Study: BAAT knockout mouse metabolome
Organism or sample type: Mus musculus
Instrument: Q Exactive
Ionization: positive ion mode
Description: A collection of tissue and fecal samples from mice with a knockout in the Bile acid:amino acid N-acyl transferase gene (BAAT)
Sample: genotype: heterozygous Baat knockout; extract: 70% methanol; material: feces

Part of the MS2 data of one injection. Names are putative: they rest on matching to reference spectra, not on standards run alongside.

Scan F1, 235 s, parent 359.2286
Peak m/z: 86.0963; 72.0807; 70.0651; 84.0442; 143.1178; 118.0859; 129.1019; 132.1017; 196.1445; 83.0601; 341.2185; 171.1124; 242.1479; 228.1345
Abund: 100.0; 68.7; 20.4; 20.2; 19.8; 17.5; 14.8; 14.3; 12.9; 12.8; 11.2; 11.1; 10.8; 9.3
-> Ion C16H31N4O5+, likely [M+H]+ of C16H30N4O5; structure open. Estimated probability 0.98.
Fragment ions: 70.0651 C4H8N+; 72.0807 C4H10N+; 83.0601 C4H7N2+; 84.0442 C4H6NO+; 86.0963 C5H12N+; 118.0859 C5H12NO2+; 129.1019 C6H13N2O+; 132.1017 C6H14NO2+; 143.1178 C7H15N2O+; 171.1124 C8H15N2O2+; 196.1445 C10H18N3O+; 228.1345 C10H18N3O3+; 341.2185 C16H29N4O4+

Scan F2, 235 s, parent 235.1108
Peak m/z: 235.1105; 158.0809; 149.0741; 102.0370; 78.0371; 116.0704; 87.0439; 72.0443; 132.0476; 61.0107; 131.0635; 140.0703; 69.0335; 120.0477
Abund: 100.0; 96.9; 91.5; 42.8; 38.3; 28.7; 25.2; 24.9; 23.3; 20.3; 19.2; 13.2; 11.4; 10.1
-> The ion is C9H19N2O3S+. Estimated probability 0.98.
Fragment ions: 61.0107 C2H5S+; 69.0335 C4H5O+; 72.0443 C3H6NO+; 78.0371 C2H8NS+; 87.0439 C4H7O2+; 102.0370 C4H8NS+; 116.0704 C5H10NO2+; 120.0477 C4H10NOS+; 131.0635 C5H11N2S+; 132.0476 C5H10NOS+; 140.0703 C7H10NO2+; 149.0741 C5H13N2OS+; 158.0809 C7H12NO3+; 235.1105 C9H19N2O3S+ (precursor)

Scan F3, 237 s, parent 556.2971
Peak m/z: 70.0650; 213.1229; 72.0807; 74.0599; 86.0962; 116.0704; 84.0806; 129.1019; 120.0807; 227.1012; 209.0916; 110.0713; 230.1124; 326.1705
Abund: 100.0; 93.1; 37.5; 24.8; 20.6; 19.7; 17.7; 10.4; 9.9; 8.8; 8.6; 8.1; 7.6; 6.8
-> Ion C25H42N5O9+, likely [M+H]+ of C25H41N5O9; structure open. Likely class: Polypeptides. Estimated probability 0.97.
Fragment ions: 70.0650 C4H8N+; 72.0807 C4H10N+; 74.0599 C3H8NO+; 84.0806 C5H10N+; 86.0962 C5H12N+; 110.0713 C5H8N3+; 116.0704 C5H10NO2+; 120.0807 C8H10N+; 129.1019 C6H13N2O+; 209.0916 C10H13N2O3+; 213.1229 C10H17N2O3+; 230.1124 C9H16N3O4+; 326.1705 C15H24N3O5+
Chance of each structure for C25H41N5O9 [M+H]+: CC(=O)NC(C(=O)NC(C(=O)NC(C(=O)N1CCCC1C(=O)N1CCCC1C(=O)O)C(C)C)C(C)O)C(C)O (in silico) 0.20; other 0.80

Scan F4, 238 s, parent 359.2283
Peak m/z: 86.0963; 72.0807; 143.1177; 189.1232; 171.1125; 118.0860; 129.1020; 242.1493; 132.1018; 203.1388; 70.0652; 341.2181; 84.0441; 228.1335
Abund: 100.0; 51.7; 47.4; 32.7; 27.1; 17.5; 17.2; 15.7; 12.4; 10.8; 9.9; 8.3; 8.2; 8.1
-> Ion C16H31N4O5+, likely [M+H]+ of C16H30N4O5; structure open. Estimated probability 0.98.
Fragment ions: 70.0652 C4H8N+; 72.0807 C4H10N+; 84.0441 C4H6NO+; 86.0963 C5H12N+; 118.0860 C5H12NO2+; 129.1020 C6H13N2O+; 132.1018 C6H14NO2+; 143.1177 C7H15N2O+; 171.1125 C8H15N2O2+; 189.1232 C8H17N2O3+; 203.1388 C9H19N2O3+; 228.1335 C10H18N3O3+; 242.1493 C11H20N3O3+; 341.2181 C16H29N4O4+

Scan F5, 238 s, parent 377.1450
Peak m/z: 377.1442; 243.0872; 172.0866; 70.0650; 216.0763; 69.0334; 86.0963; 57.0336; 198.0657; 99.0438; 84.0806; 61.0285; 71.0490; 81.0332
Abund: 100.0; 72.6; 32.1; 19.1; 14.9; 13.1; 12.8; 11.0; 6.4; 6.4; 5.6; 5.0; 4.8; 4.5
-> Tentative: Riboflavin (C17H20N4O6, [M+H]+), Cc1cc2nc3c(O)nc(=O)nc-3n(CC(O)C(O)C(O)CO)c2cc1C, or a close isomer.
Fragment ions: 57.0336 C3H5O+; 61.0285 C2H5O2+; 69.0334 C4H5O+; 71.0490 C4H7O+; 81.0332 C5H5O+; 99.0438 C5H7O2+; 172.0866 C10H10N3+; 198.0657 C11H8N3O+; 216.0763 C11H10N3O2+; 243.0872 C12H11N4O2+; 377.1442 C17H21N4O6+ (precursor)

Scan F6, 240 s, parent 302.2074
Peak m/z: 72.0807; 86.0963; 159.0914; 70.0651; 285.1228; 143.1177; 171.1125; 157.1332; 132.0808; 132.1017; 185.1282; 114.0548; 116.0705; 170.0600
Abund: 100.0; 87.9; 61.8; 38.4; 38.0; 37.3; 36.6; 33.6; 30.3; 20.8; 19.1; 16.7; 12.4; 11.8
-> Ion C14H28N3O4+, likely [M+H]+ of C14H27N3O4; structure open. Estimated probability 0.94.
Fragment ions: 70.0651 C4H8N+; 72.0807 C4H10N+; 86.0963 C5H12N+; 114.0548 C5H8NO2+; 116.0705 C5H10NO2+; 132.0808 C9H10N+; 132.1017 C6H14NO2+; 143.1177 C7H15N2O+; 157.1332 C8H17N2O+; 159.0914 C10H11N2+; 171.1125 C8H15N2O2+; 185.1282 C9H17N2O2+
Chance of each structure for C14H27N3O4 [M+H]+: Ala-Ile-Val, CCC(C)C(NC(=O)C(C)N)C(=O)NC(C(=O)O)C(C)C 0.08; Ala-Val-Ile, CCC(C)C(NC(=O)C(NC(=O)C(C)N)C(C)C)C(=O)O 0.07; other 0.85

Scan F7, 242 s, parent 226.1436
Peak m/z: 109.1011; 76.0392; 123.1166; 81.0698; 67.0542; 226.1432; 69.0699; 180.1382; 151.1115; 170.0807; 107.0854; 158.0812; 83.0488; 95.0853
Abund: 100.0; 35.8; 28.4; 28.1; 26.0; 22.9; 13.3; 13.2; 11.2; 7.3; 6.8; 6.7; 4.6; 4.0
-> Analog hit: 3-hydroxy-4-decenoic acid | CCCCCC=CC(O)CC(=O)O | [M+H-H2O]+ | delta +57.0215 | +C2H3NO. That gives C12H20NO3+. The formula is firmer than the structure.
Fragment ions: 67.0542 C5H7+; 69.0699 C5H9+; 81.0698 C6H9+; 83.0488 C5H7O+; 95.0853 C7H11+; 107.0854 C8H11+; 109.1011 C8H13+; 123.1166 C9H15+; 151.1115 C10H15O+; 158.0812 C7H12NO3+; 170.0807 C8H12NO3+; 180.1382 C11H18NO+; 226.1432 C12H20NO3+ (precursor)

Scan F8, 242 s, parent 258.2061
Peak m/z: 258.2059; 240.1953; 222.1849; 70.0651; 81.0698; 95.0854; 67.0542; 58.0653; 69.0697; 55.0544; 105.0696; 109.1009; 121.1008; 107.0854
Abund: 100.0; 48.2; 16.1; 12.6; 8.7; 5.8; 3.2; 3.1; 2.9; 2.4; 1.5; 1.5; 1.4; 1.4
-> Ion C14H28NO3+, likely [M+H]+ of C14H27NO3; structure open. Estimated probability 0.99.
Fragment ions: 55.0544 C4H7+; 58.0653 C3H8N+; 67.0542 C5H7+; 69.0697 C5H9+; 70.0651 C4H8N+; 81.0698 C6H9+; 95.0854 C7H11+; 222.1849 C14H24NO+; 240.1953 C14H26NO2+; 258.2059 C14H28NO3+ (precursor)
Chance of each structure for C14H27NO3 [M+H]+: CC1NC(CCCCCCCC(=O)O)CCC1O 0.46; other 0.54

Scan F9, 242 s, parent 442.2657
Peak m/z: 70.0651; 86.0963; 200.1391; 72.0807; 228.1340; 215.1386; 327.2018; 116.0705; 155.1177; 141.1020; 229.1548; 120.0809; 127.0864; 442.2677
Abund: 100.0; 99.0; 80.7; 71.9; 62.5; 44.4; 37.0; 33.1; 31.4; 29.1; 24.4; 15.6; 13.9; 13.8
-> Ion C20H36N5O6+, likely [M+H]+ of C20H35N5O6; structure open. Estimated probability 0.93.
Fragment ions: 70.0651 C4H8N+; 72.0807 C4H10N+; 86.0963 C5H12N+; 116.0705 C5H10NO2+; 120.0809 C8H10N+; 127.0864 C6H11N2O+; 141.1020 C7H13N2O+; 155.1177 C8H15N2O+; 200.1391 C9H18N3O2+; 215.1386 C10H19N2O3+; 228.1340 C10H18N3O3+; 229.1548 C11H21N2O3+; 327.2018 C15H27N4O4+; 442.2677 C20H36N5O6+ (precursor)
Chance of each structure for C20H35N5O6 [M+H]+: CCC(C)C(NC(=O)C(N)CC(N)=O)C(=O)NC(C(=O)N1CCCC1C(=O)O)C(C)C (in silico) 0.10; CC(C)CC(NC(=O)C(N)CC(N)=O)C(=O)NC(C(=O)N1CCCC1C(=O)O)C(C)C (in silico) 0.03; other 0.87

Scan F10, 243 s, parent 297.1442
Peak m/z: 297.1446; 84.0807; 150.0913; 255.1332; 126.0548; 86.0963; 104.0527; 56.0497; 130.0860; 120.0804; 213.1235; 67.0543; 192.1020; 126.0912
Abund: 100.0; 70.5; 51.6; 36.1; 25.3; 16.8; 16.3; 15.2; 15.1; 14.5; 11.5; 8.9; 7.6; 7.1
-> Ion C14H21N2O5+, likely [M+H]+ of C14H20N2O5; structure open. Likely class: Carboxylic acids and derivatives. Estimated probability 0.79.
Fragment ions: 56.0497 C3H6N+; 67.0543 C5H7+; 84.0807 C5H10N+; 86.0963 C5H12N+; 120.0804 C8H10N+; 126.0548 C6H8NO2+; 126.0912 C7H12NO+; 130.0860 C6H12NO2+; 150.0913 C9H12NO+; 192.1020 C11H14NO2+; 213.1235 C10H17N2O3+; 255.1332 C12H19N2O4+; 297.1446 C14H21N2O5+ (precursor)
Chance of each structure: CC(=O)NC(CCCCn1cc(O)c(=O)cc1C)C(=O)O as [M+H]+ (in silico) 0.15; CC(=O)NC(CCCCN1C(C)=C(O)C(=O)C1(C)O)C(=O)O as [M+H-H2O]+ 0.03; other 0.82

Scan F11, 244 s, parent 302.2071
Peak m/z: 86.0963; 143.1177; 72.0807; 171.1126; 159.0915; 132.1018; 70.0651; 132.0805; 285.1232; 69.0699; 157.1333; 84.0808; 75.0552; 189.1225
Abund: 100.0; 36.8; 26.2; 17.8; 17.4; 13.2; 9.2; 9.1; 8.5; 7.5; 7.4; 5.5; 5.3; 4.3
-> Ion C14H28N3O4+, likely [M+H]+ of C14H27N3O4; structure open. Estimated probability 0.97.
Fragment ions: 69.0699 C5H9+; 70.0651 C4H8N+; 72.0807 C4H10N+; 75.0552 C2H7N2O+; 84.0808 C5H10N+; 86.0963 C5H12N+; 132.0805 C9H10N+; 132.1018 C6H14NO2+; 143.1177 C7H15N2O+; 157.1333 C8H17N2O+; 159.0915 C10H11N2+; 171.1126 C8H15N2O2+; 189.1225 C8H17N2O3+
Chance of each structure for C14H27N3O4 [M+H]+: CC(C)CC(N)C(=O)NCC(=O)NC(CC(C)C)C(=O)O 0.13; Leu-Gly-Ile, CCC(C)C(NC(=O)CNC(=O)C(N)CC(C)C)C(=O)O 0.08; Ile-Gly-Leu, CCC(C)C(N)C(=O)NCC(=O)NC(CC(C)C)C(=O)O 0.07; Ile-Gly-Ile, CCC(C)C(N)C(=O)NCC(=O)NC(C(=O)O)C(C)CC 0.05; other 0.67

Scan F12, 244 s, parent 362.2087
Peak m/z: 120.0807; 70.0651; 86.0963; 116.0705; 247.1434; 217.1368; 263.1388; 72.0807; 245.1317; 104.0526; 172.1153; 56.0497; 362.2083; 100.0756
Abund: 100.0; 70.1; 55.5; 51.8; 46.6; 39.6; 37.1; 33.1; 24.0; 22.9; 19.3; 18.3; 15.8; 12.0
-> Ion C19H28N3O4+, likely [M+H]+ of C19H27N3O4; structure open. Estimated probability 0.96.
Fragment ions: 56.0497 C3H6N+; 70.0651 C4H8N+; 72.0807 C4H10N+; 86.0963 C5H12N+; 100.0756 C5H10NO+; 116.0705 C5H10NO2+; 120.0807 C8H10N+; 247.1434 C14H19N2O2+; 263.1388 C14H19N2O3+; 362.2083 C19H28N3O4+ (precursor)
Chance of each structure for C19H27N3O4 [M+H]+: NCCCCC(=O)NC(Cc1ccccc1)C(=O)N1CCCC1C(=O)O (in silico) 0.17; Val-Phe-Pro, CC(C)C(N)C(=O)NC(Cc1ccccc1)C(=O)N1CCCC1C(=O)O 0.04; other 0.79

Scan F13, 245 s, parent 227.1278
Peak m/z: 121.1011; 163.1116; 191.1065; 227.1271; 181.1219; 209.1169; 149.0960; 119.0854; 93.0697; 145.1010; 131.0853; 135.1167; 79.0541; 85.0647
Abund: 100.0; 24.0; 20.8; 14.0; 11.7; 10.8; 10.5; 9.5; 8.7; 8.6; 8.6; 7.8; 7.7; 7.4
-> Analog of 2-Methyl-3-methoxy-4-phenylbutyric acid (COC(Cc1ccccc1)C(C)C(=O)O); mass difference +18.0106, +H2O. Ion formula C12H19O4+. Likely change: water added: a hydrated form, or a less dehydrated ion of the same compound. Treat the relationship as a lead only.
Fragment ions: 79.0541 C6H7+; 85.0647 C5H9O+; 93.0697 C7H9+; 119.0854 C9H11+; 121.1011 C9H13+; 131.0853 C10H11+; 135.1167 C10H15+; 145.1010 C11H13+; 149.0960 C10H13O+; 163.1116 C11H15O+; 181.1219 C11H17O2+; 191.1065 C12H15O2+; 209.1169 C12H17O3+; 227.1271 C12H19O4+ (precursor)

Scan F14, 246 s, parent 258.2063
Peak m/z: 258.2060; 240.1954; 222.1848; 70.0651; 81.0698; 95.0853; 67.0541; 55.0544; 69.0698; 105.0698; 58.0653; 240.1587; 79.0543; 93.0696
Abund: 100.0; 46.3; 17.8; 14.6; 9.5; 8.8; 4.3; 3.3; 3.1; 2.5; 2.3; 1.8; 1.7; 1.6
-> Ion C14H28NO3+, likely [M+H]+ of C14H27NO3; structure open. Estimated probability 0.98.
Fragment ions: 55.0544 C4H7+; 58.0653 C3H8N+; 67.0541 C5H7+; 69.0698 C5H9+; 70.0651 C4H8N+; 81.0698 C6H9+; 95.0853 C7H11+; 105.0698 C8H9+; 222.1848 C14H24NO+; 240.1954 C14H26NO2+; 258.2060 C14H28NO3+ (precursor)
Chance of each structure for C14H27NO3 [M+H]+: CC1NC(CCCCCCCC(=O)O)CCC1O 0.46; other 0.54

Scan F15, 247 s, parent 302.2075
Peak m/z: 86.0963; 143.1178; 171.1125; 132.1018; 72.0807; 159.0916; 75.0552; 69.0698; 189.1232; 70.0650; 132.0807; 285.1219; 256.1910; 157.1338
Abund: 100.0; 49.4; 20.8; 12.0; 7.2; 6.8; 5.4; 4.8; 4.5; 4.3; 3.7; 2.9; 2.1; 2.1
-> Ion C14H28N3O4+, likely [M+H]+ of C14H27N3O4; structure open. Estimated probability 0.99.
Fragment ions: 69.0698 C5H9+; 70.0650 C4H8N+; 72.0807 C4H10N+; 75.0552 C2H7N2O+; 86.0963 C5H12N+; 132.1018 C6H14NO2+; 143.1178 C7H15N2O+; 159.0916 C10H11N2+; 171.1125 C8H15N2O2+; 189.1232 C8H17N2O3+
Chance of each structure for C14H27N3O4 [M+H]+: CC(C)CC(N)C(=O)NCC(=O)NC(CC(C)C)C(=O)O 0.13; Leu-Gly-Ile, CCC(C)C(NC(=O)CNC(=O)C(N)CC(C)C)C(=O)O 0.08; Ile-Gly-Leu, CCC(C)C(N)C(=O)NCC(=O)NC(CC(C)C)C(=O)O 0.07; Ile-Gly-Ile, CCC(C)C(N)C(=O)NCC(=O)NC(C(=O)O)C(C)CC 0.05; other 0.67

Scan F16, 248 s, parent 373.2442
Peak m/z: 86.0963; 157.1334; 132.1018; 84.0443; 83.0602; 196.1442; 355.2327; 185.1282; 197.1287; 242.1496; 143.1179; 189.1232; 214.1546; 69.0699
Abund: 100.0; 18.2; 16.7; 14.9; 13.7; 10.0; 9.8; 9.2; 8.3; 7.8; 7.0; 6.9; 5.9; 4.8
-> Ion C17H33N4O5+, likely [M+H]+ of C17H32N4O5; structure open. Estimated probability 0.89.
Fragment ions: 69.0699 C5H9+; 83.0602 C4H7N2+; 84.0443 C4H6NO+; 86.0963 C5H12N+; 132.1018 C6H14NO2+; 143.1179 C7H15N2O+; 157.1334 C8H17N2O+; 185.1282 C9H17N2O2+; 189.1232 C8H17N2O3+; 196.1442 C10H18N3O+; 197.1287 C10H17N2O2+; 214.1546 C10H20N3O2+; 242.1496 C11H20N3O3+; 355.2327 C17H31N4O4+

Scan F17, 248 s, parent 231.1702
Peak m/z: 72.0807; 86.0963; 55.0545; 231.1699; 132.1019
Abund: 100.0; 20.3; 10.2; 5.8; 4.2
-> The ion is C11H23N2O3+. Likely class: Carboxylic acids and derivatives. Estimated probability 1.00.
Fragment ions: 55.0545 C4H7+; 72.0807 C4H10N+; 86.0963 C5H12N+; 132.1019 C6H14NO2+; 231.1699 C11H23N2O3+ (precursor)

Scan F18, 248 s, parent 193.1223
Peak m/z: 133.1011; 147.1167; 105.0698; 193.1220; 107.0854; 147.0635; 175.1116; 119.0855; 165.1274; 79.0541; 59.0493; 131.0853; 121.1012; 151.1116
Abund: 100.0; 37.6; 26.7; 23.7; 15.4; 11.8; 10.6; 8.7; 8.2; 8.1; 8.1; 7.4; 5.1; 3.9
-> The ion is C12H17O2+. Estimated probability 1.00.
Fragment ions: 59.0493 C3H7O+; 79.0541 C6H7+; 105.0698 C8H9+; 107.0854 C8H11+; 119.0855 C9H11+; 121.1012 C9H13+; 131.0853 C10H11+; 133.1011 C10H13+; 147.1167 C11H15+; 165.1274 C11H17O+; 175.1116 C12H15O+; 193.1220 C12H17O2+ (precursor)

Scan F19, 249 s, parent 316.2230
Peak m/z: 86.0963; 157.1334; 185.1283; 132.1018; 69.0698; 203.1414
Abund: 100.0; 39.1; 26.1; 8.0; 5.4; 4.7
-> Ion C15H30N3O4+, likely [M+H]+ of C15H29N3O4; structure open. Estimated probability 0.98.
Fragment ions: 69.0698 C5H9+; 86.0963 C5H12N+; 132.1018 C6H14NO2+; 157.1334 C8H17N2O+; 185.1283 C9H17N2O2+
Chance of each structure for C15H29N3O4 [M+H]+: Ala-Ile-Ile, CCC(C)C(NC(=O)C(NC(=O)C(C)N)C(C)CC)C(=O)O 0.08; Ala-Ile-Leu, CCC(C)C(NC(=O)C(C)N)C(=O)NC(CC(C)C)C(=O)O 0.06; Ala-Leu-Ile, CCC(C)C(NC(=O)C(CC(C)C)NC(=O)C(C)N)C(=O)O 0.05; Ala-Leu-Leu, CC(C)CC(NC(=O)C(CC(C)C)NC(=O)C(C)N)C(=O)O 0.03; other 0.78

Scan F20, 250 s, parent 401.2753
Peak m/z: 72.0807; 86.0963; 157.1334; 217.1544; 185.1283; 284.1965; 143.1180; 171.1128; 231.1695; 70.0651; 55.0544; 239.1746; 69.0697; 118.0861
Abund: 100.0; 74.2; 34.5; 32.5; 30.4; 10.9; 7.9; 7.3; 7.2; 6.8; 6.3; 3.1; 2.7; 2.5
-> Ion C19H37N4O5+, likely [M+H]+ of C19H36N4O5; structure open. Estimated probability 1.00.
Fragment ions: 55.0544 C4H7+; 70.0651 C4H8N+; 72.0807 C4H10N+; 86.0963 C5H12N+; 143.1180 C7H15N2O+; 157.1334 C8H17N2O+; 171.1128 C8H15N2O2+; 185.1283 C9H17N2O2+; 217.1544 C10H21N2O3+; 231.1695 C11H23N2O3+; 284.1965 C14H26N3O3+
Chance of each structure for C19H36N4O5 [M+H]+: CCC(C)C(NC(=O)C(C)N)C(=O)NC(C(=O)NC(C(=O)O)C(C)C)C(C)C 0.29; CC(C)CC(NC(=O)C(C)N)C(=O)NC(C(=O)NC(C(=O)O)C(C)C)C(C)C (in silico) 0.03; other 0.68

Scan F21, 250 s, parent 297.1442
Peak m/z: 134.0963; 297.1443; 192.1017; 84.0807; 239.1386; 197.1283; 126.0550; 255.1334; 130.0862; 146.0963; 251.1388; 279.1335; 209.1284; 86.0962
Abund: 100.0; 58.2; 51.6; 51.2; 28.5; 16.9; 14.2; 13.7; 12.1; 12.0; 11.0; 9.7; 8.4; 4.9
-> Ion C14H21N2O5+, likely [M+H]+ of C14H20N2O5; structure open. Likely class: Carboxylic acids and derivatives. Estimated probability 0.97.
Fragment ions: 84.0807 C5H10N+; 86.0962 C5H12N+; 126.0550 C6H8NO2+; 130.0862 C6H12NO2+; 134.0963 C9H12N+; 146.0963 C10H12N+; 192.1017 C11H14NO2+; 197.1283 C10H17N2O2+; 209.1284 C11H17N2O2+; 239.1386 C12H19N2O3+; 251.1388 C13H19N2O3+; 255.1334 C12H19N2O4+; 279.1335 C14H19N2O4+; 297.1443 C14H21N2O5+ (precursor)

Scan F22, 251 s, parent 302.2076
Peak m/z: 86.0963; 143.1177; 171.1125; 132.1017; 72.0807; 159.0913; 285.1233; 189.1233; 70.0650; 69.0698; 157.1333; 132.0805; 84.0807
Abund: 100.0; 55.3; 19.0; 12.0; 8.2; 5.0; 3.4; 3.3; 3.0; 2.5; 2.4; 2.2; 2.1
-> Ion C14H28N3O4+, likely [M+H]+ of C14H27N3O4; structure open. Estimated probability 0.99.
Fragment ions: 72.0807 C4H10N+; 86.0963 C5H12N+; 132.1017 C6H14NO2+; 143.1177 C7H15N2O+; 159.0913 C10H11N2+; 171.1125 C8H15N2O2+
Chance of each structure for C14H27N3O4 [M+H]+: CC(C)CC(N)C(=O)NCC(=O)NC(CC(C)C)C(=O)O 0.13; Leu-Gly-Ile, CCC(C)C(NC(=O)CNC(=O)C(N)CC(C)C)C(=O)O 0.08; Ile-Gly-Leu, CCC(C)C(N)C(=O)NCC(=O)NC(CC(C)C)C(=O)O 0.07; Ile-Gly-Ile, CCC(C)C(N)C(=O)NCC(=O)NC(C(=O)O)C(C)CC 0.05; other 0.67

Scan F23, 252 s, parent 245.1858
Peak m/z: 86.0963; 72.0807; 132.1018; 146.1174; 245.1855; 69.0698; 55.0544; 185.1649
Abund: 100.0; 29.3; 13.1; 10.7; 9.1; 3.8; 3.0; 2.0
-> Ion C12H25N2O3+, likely [M+H]+ of C12H24N2O3; structure open. Likely class: Carboxylic acids and derivatives. Estimated probability 0.98.
Fragment ions: 72.0807 C4H10N+; 86.0963 C5H12N+; 132.1018 C6H14NO2+; 146.1174 C7H16NO2+; 245.1855 C12H25N2O3+ (precursor)

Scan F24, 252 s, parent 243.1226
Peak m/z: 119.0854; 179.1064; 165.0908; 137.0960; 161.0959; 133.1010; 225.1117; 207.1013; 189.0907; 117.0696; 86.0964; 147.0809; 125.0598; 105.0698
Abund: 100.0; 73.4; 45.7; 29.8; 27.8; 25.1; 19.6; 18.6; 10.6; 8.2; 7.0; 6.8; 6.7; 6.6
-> The ion is C12H19O5+. Estimated probability 1.00.
Fragment ions: 105.0698 C8H9+; 117.0696 C9H9+; 119.0854 C9H11+; 125.0598 C7H9O2+; 133.1010 C10H13+; 137.0960 C9H13O+; 147.0809 C10H11O+; 161.0959 C11H13O+; 165.0908 C10H13O2+; 179.1064 C11H15O2+; 189.0907 C12H13O2+; 207.1013 C12H15O3+; 225.1117 C12H17O4+

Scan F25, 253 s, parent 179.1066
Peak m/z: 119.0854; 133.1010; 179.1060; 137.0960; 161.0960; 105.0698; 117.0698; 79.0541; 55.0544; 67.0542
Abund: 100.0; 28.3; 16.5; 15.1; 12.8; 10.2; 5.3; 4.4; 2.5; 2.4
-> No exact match. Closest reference: 3-hydroxy-4,6-nonadienoic acid, CCC=CC=CC(O)CC(=O)O ([M+H-H2O]+ 153.0910), shifted by +26.0157 (+C2H2). Ion formula C11H15O2+. Probably C2H2 more (two carbons and a double bond); the site is not known. The formula is firmer than the structure. Possibly an in-source product of F24.
Fragment ions: 55.0544 C4H7+; 67.0542 C5H7+; 79.0541 C6H7+; 105.0698 C8H9+; 117.0698 C9H9+; 119.0854 C9H11+; 133.1010 C10H13+; 137.0960 C9H13O+; 161.0960 C11H13O+; 179.1060 C11H15O2+ (precursor)

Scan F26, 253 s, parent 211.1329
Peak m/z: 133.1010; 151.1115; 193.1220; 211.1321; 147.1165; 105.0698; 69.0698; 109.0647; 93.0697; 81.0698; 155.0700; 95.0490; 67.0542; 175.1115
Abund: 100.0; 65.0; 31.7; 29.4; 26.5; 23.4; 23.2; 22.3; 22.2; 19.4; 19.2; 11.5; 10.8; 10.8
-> [M+H]+ of Jasmonic acid (C12H18O3); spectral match. CCC=CCC1C(=O)CCC1CC(=O)O No standard was run, so an isomer is possible.
Fragment ions: 67.0542 C5H7+; 69.0698 C5H9+ (piece *CC=CCC); 81.0698 C6H9+; 93.0697 C7H9+; 95.0490 C6H7O+; 105.0698 C8H9+; 109.0647 C7H9O+; 133.1010 C10H13+; 147.1165 C11H15+; 151.1115 C10H15O+ (piece *C1CCC(=O)C1CC=CCC); 155.0700 C8H11O3+ (piece *CC1C(=O)CCC1CC(=O)O); 175.1115 C12H15O+; 193.1220 C12H17O2+; 211.1321 C12H19O3+ (precursor)

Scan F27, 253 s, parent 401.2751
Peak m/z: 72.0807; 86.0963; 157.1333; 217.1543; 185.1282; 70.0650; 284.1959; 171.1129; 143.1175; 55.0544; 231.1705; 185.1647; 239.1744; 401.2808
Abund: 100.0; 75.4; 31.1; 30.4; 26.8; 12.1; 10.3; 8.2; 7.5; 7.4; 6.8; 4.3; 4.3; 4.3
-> Ion C19H37N4O5+, likely [M+H]+ of C19H36N4O5; structure open. Likely class: Polypeptides. Estimated probability 0.99.
Fragment ions: 55.0544 C4H7+; 70.0650 C4H8N+; 72.0807 C4H10N+; 86.0963 C5H12N+; 143.1175 C7H15N2O+; 157.1333 C8H17N2O+; 171.1129 C8H15N2O2+; 185.1282 C9H17N2O2+; 185.1647 C10H21N2O+; 217.1543 C10H21N2O3+; 231.1705 C11H23N2O3+; 239.1744 C13H23N2O2+; 284.1959 C14H26N3O3+
Chance of each structure for C19H36N4O5 [M+H]+: CCC(C)C(NC(=O)C(C)N)C(=O)NC(C(=O)NC(C(=O)O)C(C)C)C(C)C 0.29; CC(C)CC(NC(=O)C(C)N)C(=O)NC(C(=O)NC(C(=O)O)C(C)C)C(C)C (in silico) 0.03; other 0.68

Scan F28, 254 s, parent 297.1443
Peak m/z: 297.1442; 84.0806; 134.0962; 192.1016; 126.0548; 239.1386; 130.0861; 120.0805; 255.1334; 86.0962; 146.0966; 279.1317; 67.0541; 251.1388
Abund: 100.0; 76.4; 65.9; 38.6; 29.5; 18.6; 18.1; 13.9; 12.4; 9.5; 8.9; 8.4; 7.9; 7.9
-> Tentative composition C14H21N2O5+. Estimated probability 0.55.
Fragment ions: 67.0541 C5H7+; 84.0806 C5H10N+; 86.0962 C5H12N+; 120.0805 C8H10N+; 126.0548 C6H8NO2+; 130.0861 C6H12NO2+; 134.0962 C9H12N+; 146.0966 C10H12N+; 192.1016 C11H14NO2+; 239.1386 C12H19N2O3+; 251.1388 C13H19N2O3+; 255.1334 C12H19N2O4+; 297.1442 C14H21N2O5+ (precursor)

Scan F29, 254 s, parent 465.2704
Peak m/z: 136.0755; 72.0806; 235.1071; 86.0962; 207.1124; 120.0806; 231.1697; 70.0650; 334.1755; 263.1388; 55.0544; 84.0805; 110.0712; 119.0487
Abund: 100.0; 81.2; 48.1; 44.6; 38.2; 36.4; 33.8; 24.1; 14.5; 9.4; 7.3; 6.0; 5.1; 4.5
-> Ion C23H37N4O6+, likely [M+H]+ of C23H36N4O6; structure open. Estimated probability 0.98.
Fragment ions: 55.0544 C4H7+; 70.0650 C4H8N+; 72.0806 C4H10N+; 84.0805 C5H10N+; 86.0962 C5H12N+; 110.0712 C5H8N3+; 119.0487 C8H7O+; 120.0806 C8H10N+; 136.0755 C8H10NO+; 207.1124 C11H15N2O2+; 231.1697 C11H23N2O3+; 235.1071 C12H15N2O3+; 263.1388 C14H19N2O3+; 334.1755 C17H24N3O4+

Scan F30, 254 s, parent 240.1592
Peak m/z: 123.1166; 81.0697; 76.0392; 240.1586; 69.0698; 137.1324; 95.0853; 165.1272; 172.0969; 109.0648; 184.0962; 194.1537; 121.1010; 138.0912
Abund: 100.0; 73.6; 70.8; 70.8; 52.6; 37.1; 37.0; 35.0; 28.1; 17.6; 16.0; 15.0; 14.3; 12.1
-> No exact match. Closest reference: 3-hydroxynonanoyl glycine, CCCCCCC(O)CC(=O)NCC(=O)O ([M+H-H2O]+ 214.1438), shifted by +26.0157 (+C2H2). That gives C13H22NO3+. The scaffold is a hypothesis.
Fragment ions: 69.0698 C5H9+; 76.0392 C2H6NO2+; 81.0697 C6H9+; 95.0853 C7H11+; 109.0648 C7H9O+; 121.1010 C9H13+; 123.1166 C9H15+; 137.1324 C10H17+; 138.0912 C8H12NO+; 165.1272 C11H17O+; 194.1537 C12H20NO+; 240.1586 C13H22NO3+ (precursor)

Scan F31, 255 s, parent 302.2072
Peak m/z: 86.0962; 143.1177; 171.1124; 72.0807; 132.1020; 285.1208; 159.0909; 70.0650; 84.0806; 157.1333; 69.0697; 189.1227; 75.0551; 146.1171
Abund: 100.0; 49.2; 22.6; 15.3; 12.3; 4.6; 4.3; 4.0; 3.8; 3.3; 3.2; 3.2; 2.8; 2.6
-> Ion C14H28N3O4+, likely [M+H]+ of C14H27N3O4; structure open. Estimated probability 0.96.
Fragment ions: 72.0807 C4H10N+; 86.0962 C5H12N+; 132.1020 C6H14NO2+; 143.1177 C7H15N2O+; 159.0909 C10H11N2+; 171.1124 C8H15N2O2+
Chance of each structure for C14H27N3O4 [M+H]+: Gly-Ile-Ile, CCC(C)C(NC(=O)C(NC(=O)CN)C(C)CC)C(=O)O 0.17; Gly-Leu-Ile, CCC(C)C(NC(=O)C(CC(C)C)NC(=O)CN)C(=O)O 0.05; Gly-Ile-Leu, CCC(C)C(NC(=O)CN)C(=O)NC(CC(C)C)C(=O)O 0.04; other 0.74

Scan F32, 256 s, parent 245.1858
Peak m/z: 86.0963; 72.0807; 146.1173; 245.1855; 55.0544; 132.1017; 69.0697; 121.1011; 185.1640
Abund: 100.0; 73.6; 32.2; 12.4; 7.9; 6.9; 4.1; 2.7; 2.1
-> Ion C12H25N2O3+, likely [M+H]+ of C12H24N2O3; structure open. Estimated probability 0.99.
Fragment ions: 55.0544 C4H7+; 69.0697 C5H9+; 72.0807 C4H10N+; 86.0963 C5H12N+; 132.1017 C6H14NO2+; 146.1173 C7H16NO2+; 245.1855 C12H25N2O3+ (precursor)

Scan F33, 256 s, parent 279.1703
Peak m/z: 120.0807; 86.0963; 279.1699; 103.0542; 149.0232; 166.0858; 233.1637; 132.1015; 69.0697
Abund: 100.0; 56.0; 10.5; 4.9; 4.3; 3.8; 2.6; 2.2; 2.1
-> Level 2: H-Leu-Phe-OH | C15H22N2O3 | [M+H]+ | CC(C)CC(N)C(=O)NC(Cc1ccccc1)C(=O)O Alternative with the same formula: H-Phe-Leu-OH (CC(C)CC(NC(=O)C(N)Cc1ccccc1)C(=O)O).
Fragment ions: 69.0697 C5H9+; 86.0963 C5H12N+; 103.0542 C8H7+; 120.0807 C8H10N+; 166.0858 C9H12NO2+; 279.1699 C15H23N2O3+ (precursor)
